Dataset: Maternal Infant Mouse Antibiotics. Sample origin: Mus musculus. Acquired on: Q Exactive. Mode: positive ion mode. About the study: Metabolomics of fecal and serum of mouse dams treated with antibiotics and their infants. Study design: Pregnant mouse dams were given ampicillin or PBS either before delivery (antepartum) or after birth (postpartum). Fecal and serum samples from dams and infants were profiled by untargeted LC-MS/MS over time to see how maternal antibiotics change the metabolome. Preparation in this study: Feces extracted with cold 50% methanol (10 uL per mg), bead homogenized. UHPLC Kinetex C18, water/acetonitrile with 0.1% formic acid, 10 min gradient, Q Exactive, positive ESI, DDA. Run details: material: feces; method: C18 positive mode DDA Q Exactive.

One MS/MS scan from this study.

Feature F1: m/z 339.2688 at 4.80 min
mass_to_charge=67.0546 | relInt=11 | id=C5H7+
mass_to_charge=69.0703 | relInt=10 | id=C5H9+
mass_to_charge=81.0701 | relInt=27 | id=C6H9+
mass_to_charge=93.0701 | relInt=20 | id=C7H9+
mass_to_charge=95.0856 | relInt=28 | id=C7H11+
mass_to_charge=105.0700 | relInt=10 | id=C8H9+
mass_to_charge=107.0857 | relInt=20 | id=C8H11+
mass_to_charge=109.1014 | relInt=23 | id=C8H13+
mass_to_charge=119.0856 | relInt=9 | id=C9H11+
mass_to_charge=121.1014 | relInt=18
mass_to_charge=123.1171 | relInt=10 | id=C9H15+
mass_to_charge=135.1172 | relInt=21 | id=C10H15+
mass_to_charge=145.1014 | relInt=10 | id=C11H13+ loss of C13H22O
mass_to_charge=149.0964 | relInt=44 | id=C10H13O+ loss of C14H22
mass_to_charge=161.1328 | relInt=11 | id=C12H17+ loss of C12H18O
mass_to_charge=175.1118 | relInt=22 | id=C12H15O+ loss of C12H20
mass_to_charge=189.1275 | relInt=31 | id=C13H17O+ loss of C11H18
mass_to_charge=225.1637 | relInt=10 | id=C17H21+ loss of C7H14O
mass_to_charge=280.2639 | relInt=10
mass_to_charge=321.2584 | relInt=66 | id=C24H33+ loss of H2O
mass_to_charge=322.2603 | relInt=17
mass_to_charge=339.2688 | relInt=100 | id=precursor
What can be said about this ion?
Best ion formula, uncertain: C24H35O+. Possibly formed in the source.
